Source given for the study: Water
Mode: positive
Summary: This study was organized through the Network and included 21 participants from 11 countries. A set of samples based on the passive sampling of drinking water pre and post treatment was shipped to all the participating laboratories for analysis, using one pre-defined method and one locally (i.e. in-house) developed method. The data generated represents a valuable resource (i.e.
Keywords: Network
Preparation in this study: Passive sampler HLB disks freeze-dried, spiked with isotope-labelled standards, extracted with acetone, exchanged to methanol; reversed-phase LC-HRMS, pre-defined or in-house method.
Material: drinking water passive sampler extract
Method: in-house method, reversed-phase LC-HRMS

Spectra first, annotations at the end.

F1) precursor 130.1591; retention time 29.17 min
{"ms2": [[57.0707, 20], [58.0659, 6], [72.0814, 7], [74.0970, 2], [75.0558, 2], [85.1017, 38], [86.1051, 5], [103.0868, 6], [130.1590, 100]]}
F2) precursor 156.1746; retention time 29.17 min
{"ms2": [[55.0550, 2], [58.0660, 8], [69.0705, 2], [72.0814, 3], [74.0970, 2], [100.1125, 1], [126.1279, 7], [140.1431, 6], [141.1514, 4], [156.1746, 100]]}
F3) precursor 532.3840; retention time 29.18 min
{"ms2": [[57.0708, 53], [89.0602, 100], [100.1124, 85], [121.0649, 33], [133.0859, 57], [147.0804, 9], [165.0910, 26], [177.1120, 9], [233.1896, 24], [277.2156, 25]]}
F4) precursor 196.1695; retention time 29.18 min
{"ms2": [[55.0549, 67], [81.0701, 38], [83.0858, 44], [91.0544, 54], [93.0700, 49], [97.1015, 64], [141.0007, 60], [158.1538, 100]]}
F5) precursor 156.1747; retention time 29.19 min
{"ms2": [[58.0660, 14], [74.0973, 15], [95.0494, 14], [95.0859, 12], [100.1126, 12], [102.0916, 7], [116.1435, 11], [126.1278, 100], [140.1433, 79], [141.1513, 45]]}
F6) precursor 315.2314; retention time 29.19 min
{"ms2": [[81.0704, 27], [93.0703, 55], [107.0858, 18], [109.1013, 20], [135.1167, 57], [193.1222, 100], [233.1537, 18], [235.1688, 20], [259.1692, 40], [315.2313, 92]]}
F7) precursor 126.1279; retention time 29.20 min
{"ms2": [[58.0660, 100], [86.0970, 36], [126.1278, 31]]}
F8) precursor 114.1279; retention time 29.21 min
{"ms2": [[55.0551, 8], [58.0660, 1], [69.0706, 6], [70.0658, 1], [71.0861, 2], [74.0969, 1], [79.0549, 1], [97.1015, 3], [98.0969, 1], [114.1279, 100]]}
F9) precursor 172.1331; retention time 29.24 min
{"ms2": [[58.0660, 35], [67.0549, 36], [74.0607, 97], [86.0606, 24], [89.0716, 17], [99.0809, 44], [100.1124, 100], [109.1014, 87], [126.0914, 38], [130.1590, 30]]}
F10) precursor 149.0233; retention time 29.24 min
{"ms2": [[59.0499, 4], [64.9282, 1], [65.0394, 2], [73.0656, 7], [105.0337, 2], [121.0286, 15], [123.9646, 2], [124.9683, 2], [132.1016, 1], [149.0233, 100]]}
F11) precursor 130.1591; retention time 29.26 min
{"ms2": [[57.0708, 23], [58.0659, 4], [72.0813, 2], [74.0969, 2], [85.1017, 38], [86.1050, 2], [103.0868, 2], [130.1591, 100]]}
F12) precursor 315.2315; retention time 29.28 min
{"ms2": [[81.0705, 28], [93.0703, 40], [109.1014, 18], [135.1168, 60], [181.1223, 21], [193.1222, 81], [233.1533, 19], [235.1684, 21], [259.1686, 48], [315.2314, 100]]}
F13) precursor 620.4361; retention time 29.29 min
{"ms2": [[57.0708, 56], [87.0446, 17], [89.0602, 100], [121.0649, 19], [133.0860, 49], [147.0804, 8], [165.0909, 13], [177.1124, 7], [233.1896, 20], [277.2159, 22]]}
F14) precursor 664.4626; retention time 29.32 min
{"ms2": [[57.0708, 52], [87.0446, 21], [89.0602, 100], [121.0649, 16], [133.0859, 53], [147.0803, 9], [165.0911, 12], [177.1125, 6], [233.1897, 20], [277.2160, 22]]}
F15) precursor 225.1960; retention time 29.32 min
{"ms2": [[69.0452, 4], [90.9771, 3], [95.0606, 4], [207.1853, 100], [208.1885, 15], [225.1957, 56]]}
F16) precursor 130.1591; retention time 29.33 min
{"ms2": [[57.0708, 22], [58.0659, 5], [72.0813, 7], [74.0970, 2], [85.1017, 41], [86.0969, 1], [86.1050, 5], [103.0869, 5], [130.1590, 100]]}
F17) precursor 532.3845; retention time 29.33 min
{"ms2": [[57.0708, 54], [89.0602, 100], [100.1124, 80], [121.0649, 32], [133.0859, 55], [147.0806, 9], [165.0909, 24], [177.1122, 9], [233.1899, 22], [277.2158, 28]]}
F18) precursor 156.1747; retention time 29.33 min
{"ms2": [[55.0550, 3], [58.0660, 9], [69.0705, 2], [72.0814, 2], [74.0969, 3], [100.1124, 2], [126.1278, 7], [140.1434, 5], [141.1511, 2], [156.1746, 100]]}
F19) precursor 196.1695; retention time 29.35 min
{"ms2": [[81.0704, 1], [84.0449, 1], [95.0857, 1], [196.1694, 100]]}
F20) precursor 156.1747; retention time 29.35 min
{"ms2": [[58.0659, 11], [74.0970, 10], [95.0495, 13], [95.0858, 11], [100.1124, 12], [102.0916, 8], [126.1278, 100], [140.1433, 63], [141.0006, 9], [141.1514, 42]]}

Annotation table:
F1 (130.1591): The ion is C8H20N+. Class: Organonitrogen compounds. Possibly formed in the source.
Assigned peaks: 57.0707 C4H9+ loss of C4H11N; 58.0659 C3H8N+ loss of C5H12; 72.0814 C4H10N+ loss of C4H10; 74.0970 C4H12N+ loss of C4H8; 85.1017 C6H13+ loss of C2H7N; 130.1590 C8H20N+ precursor
F2 (156.1746): The ion is C10H22N+. Estimated probability 1.00.
Possible structures for C10H22N [M]+ (probability): 1,1,4,4-tetramethylazepan-1-ium, CC1(C)CCC[N+](C)(C)CC1 (10%); 1,1,2,2,3,3-hexamethylpyrrolidin-1-ium, CC1(C)CC[N+](C)(C)C1(C)C (4%); something else (86%)
Assigned peaks: 55.0550 C4H7+; 58.0660 C3H8N+ loss of C7H14; 69.0705 C5H9+ loss of C5H13N; 72.0814 C4H10N+ loss of C6H12; 74.0970 C4H12N+ loss of C6H10; 100.1125 C6H14N+ loss of C4H8; 126.1279 C8H16N+ loss of C2H6; 140.1431 C9H18N+ loss of CH4; 156.1746 C10H22N+ precursor
F3 (532.3840): The ion is C28H54NO8+. Class: Benzene and substituted derivatives.
Assigned peaks: 57.0708 C4H9+; 121.0649 C8H9O+; 147.0804 C10H11O+; 165.0910 C10H13O2+; 233.1896 C16H25O+; 277.2156 C18H29O2+
F4 (196.1695): The ion is C12H22NO+.
Assigned peaks: 55.0549 C4H7+; 81.0701 C6H9+; 83.0858 C6H11+; 91.0544 C7H7+; 93.0700 C7H9+; 97.1015 C7H13+ loss of C5H9NO; 158.1538 C9H20NO+ loss of C3H2
F5 (156.1747): The ion is C10H22N+.
Assigned peaks: 58.0660 C3H8N+ loss of C7H14; 74.0973 C4H12N+ loss of C6H10; 100.1126 C6H14N+ loss of C4H8; 116.1435 C7H18N+ loss of C3H4; 126.1278 C8H16N+ loss of C2H6; 140.1433 C9H18N+ loss of CH4
F6 (315.2314): C21H31O2+; most likely C21H30O2 as [M+H]+. No structure assigned.
Possible structures for C21H30O2 [M+H]+ (probability): delta9-Tetrahydrocannabinol, CCCCCc1cc(O)c2c(c1)OC(C)(C)C1CCC(C)=CC21 (21%); Cannabidiol, C=C(C)C1CCC(C)=CC1c1c(O)cc(CCCCC)cc1O (19%); Isotetrahydrocannabinol, C=C(C)C1CCC2(C)CC1c1c(O)cc(CCCCC)cc1O2 (4%); C=C(C)C1CCC=C(C)C1c1c(O)cc(CCCCC)cc1O (4%); CC=CC1CCC(C)=CC1c1c(O)cc(CCCCC)cc1O (4%); something else (48%)
Assigned peaks: 81.0704 C6H9+; 93.0703 C7H9+; 107.0858 C8H11+; 109.1013 C8H13+; 135.1167 C10H15+; 193.1222 C12H17O2+; 233.1537 C15H21O2+ loss of C6H10; 235.1688 C15H23O2+ loss of C6H8; 259.1692 C17H23O2+ loss of C4H8; 315.2313 C21H31O2+ precursor
F7 (126.1279): The ion is C8H16N+. Possibly formed in the source.
Assigned peaks: 58.0660 C3H8N+ loss of C5H8; 86.0970 C5H12N+ loss of C3H4; 126.1278 C8H16N+ precursor
F8 (114.1279): C7H16N+; most likely C7H15N as [M+H]+. No structure assigned. Estimated probability 0.99.
Possible structures for C7H15N [M+H]+ (probability): Azocane, C1CCCNCCC1 (10%); 2,6-Dimethylpiperidine, CC1CCCC(C)N1 (4%); hept-6-en-1-amine, C=CCCCCCN (3%); N-ethenyl-3-methylbutan-1-amine, C=CNCCC(C)C (3%); something else (80%)
Assigned peaks: 55.0551 C4H7+ loss of C3H9N; 58.0660 C3H8N+ loss of C4H8; 69.0706 C5H9+ loss of C2H7N; 70.0658 C4H8N+ loss of C3H8; 71.0861 C5H11+ loss of C2H5N; 74.0969 C4H12N+ loss of C3H4; 97.1015 C7H13+ loss of NH3; 98.0969 C6H12N+ loss of CH4; 114.1279 C7H16N+ precursor
F9 (172.1331): The ion is C9H18NO2+. Estimated probability 1.00.
Assigned peaks: 67.0549 C5H7+; 99.0809 C6H11O+ loss of C3H7NO; 109.1014 C8H13+ loss of CH5NO2
F10 (149.0233): The ion is C8H5O3+. Possibly formed in the source. Estimated probability 0.99.
Assigned peaks: 65.0394 C5H5+ loss of C3O3; 105.0337 C7H5O+ loss of CO2; 121.0286 C7H5O2+ loss of CO; 149.0233 C8H5O3+ precursor
F11 (130.1591): The ion is C8H20N+. Class: Organonitrogen compounds.
Assigned peaks: 57.0708 C4H9+ loss of C4H11N; 58.0659 C3H8N+ loss of C5H12; 72.0813 C4H10N+ loss of C4H10; 74.0969 C4H12N+ loss of C4H8; 85.1017 C6H13+ loss of C2H7N; 130.1591 C8H20N+ precursor
F12 (315.2315): C21H31O2+; most likely C21H30O2 as [M+H]+. No structure assigned. Estimated probability 0.95.
Possible structures for C21H30O2 [M+H]+ (probability): delta9-Tetrahydrocannabinol, CCCCCc1cc(O)c2c(c1)OC(C)(C)C1CCC(C)=CC21 (21%); Cannabidiol, C=C(C)C1CCC(C)=CC1c1c(O)cc(CCCCC)cc1O (19%); Isotetrahydrocannabinol, C=C(C)C1CCC2(C)CC1c1c(O)cc(CCCCC)cc1O2 (4%); C=C(C)C1CCC=C(C)C1c1c(O)cc(CCCCC)cc1O (4%); CC=CC1CCC(C)=CC1c1c(O)cc(CCCCC)cc1O (4%); something else (48%)
Assigned peaks: 81.0705 C6H9+; 93.0703 C7H9+; 109.1014 C8H13+; 135.1168 C10H15+; 181.1223 C11H17O2+; 193.1222 C12H17O2+; 233.1533 C15H21O2+ loss of C6H10; 235.1684 C15H23O2+ loss of C6H8; 259.1686 C17H23O2+ loss of C4H8; 315.2314 C21H31O2+ precursor
F13 (620.4361): C32H62NO10+; most likely C32H58O10 as [M+NH4]+. No structure assigned. Estimated probability 0.98.
Possible structures for C32H58O10 [M+NH4]+ (probability): Igepal CA, CC(C)(C)CC(C)(C)c1ccc(OCCOCCOCCOCCOCCOCCOCCOCCOCCO)cc1 (48%); CCCCCCCCc1ccc(OCCOCCOCCOCCOCCOCCOCCOCCOCCO)cc1 (10%); something else (42%)
Assigned peaks: 57.0708 C4H9+; 87.0446 C4H7O2+; 89.0602 C4H9O2+; 121.0649 C8H9O+; 133.0860 C6H13O3+; 147.0804 C10H11O+; 165.0909 C10H13O2+; 177.1124 C8H17O4+; 233.1896 C16H25O+; 277.2159 C18H29O2+
F14 (664.4626): C34H66NO11+; most likely C34H62O11 as [M+NH4]+. No structure assigned.
Possible structures for C34H62O11 [M+NH4]+ (probability): Oxtoxynol-10, CC(C)(C)CC(C)(C)c1ccc(OCCOCCOCCOCCOCCOCCOCCOCCOCCOCCO)cc1 (48%); CCCCCCCCc1ccc(OCCOCCOCCOCCOCCOCCOCCOCCOCCOCCO)cc1 (10%); something else (42%)
Assigned peaks: 57.0708 C4H9+; 87.0446 C4H7O2+; 89.0602 C4H9O2+; 121.0649 C8H9O+; 133.0859 C6H13O3+; 147.0803 C10H11O+; 165.0911 C10H13O2+; 177.1125 C8H17O4+; 233.1897 C16H25O+; 277.2160 C18H29O2+
F15 (225.1960): C13H25N2O+; most likely C13H24N2O as [M+H]+. No structure assigned. Estimated probability 0.96.
Possible structures for C13H24N2O [M+H]+ (probability): 1-(1H-imidazol-2-yl)decan-1-ol, CCCCCCCCCC(O)c1ncc[nH]1 (36%); 1-(1H-imidazol-2-yl)decan-2-ol, CCCCCCCCC(O)Cc1ncc[nH]1 (12%); CCCCCCCCCC(O)c1cnc[nH]1 (in silico) (4%); something else (48%)
Assigned peaks: 69.0452 C3H5N2+; 95.0606 C5H7N2+; 207.1853 C13H23N2+ loss of H2O; 225.1957 C13H25N2O+ precursor
F16 (130.1591): The ion is C8H20N+. Class: Organonitrogen compounds. Possibly formed in the source. Estimated probability 0.97.
Assigned peaks: 57.0708 C4H9+ loss of C4H11N; 58.0659 C3H8N+ loss of C5H12; 72.0813 C4H10N+ loss of C4H10; 74.0970 C4H12N+ loss of C4H8; 85.1017 C6H13+ loss of C2H7N; 130.1590 C8H20N+ precursor
F17 (532.3845): The ion is C28H54NO8+.
Assigned peaks: 57.0708 C4H9+; 121.0649 C8H9O+; 147.0806 C10H11O+; 165.0909 C10H13O2+; 233.1899 C16H25O+; 277.2158 C18H29O2+
F18 (156.1747): The ion is C10H22N+. Estimated probability 1.00.
Possible structures for C10H22N [M]+ (probability): 1,1,4,4-tetramethylazepan-1-ium, CC1(C)CCC[N+](C)(C)CC1 (10%); 1,1,2,2,3,3-hexamethylpyrrolidin-1-ium, CC1(C)CC[N+](C)(C)C1(C)C (4%); something else (86%)
Assigned peaks: 55.0550 C4H7+; 58.0660 C3H8N+ loss of C7H14; 69.0705 C5H9+ loss of C5H13N; 72.0814 C4H10N+ loss of C6H12; 74.0969 C4H12N+ loss of C6H10; 100.1124 C6H14N+ loss of C4H8; 126.1278 C8H16N+ loss of C2H6; 140.1434 C9H18N+ loss of CH4; 156.1746 C10H22N+ precursor
F19 (196.1695): The ion is C12H22NO+. Estimated probability 1.00.
Assigned peaks: 81.0704 C6H9+; 84.0449 C4H6NO+; 95.0857 C7H11+; 196.1694 C12H22NO+ precursor
F20 (156.1747): The ion is C10H22N+.
Assigned peaks: 58.0659 C3H8N+ loss of C7H14; 74.0970 C4H12N+ loss of C6H10; 100.1124 C6H14N+ loss of C4H8; 126.1278 C8H16N+ loss of C2H6; 140.1433 C9H18N+ loss of CH4
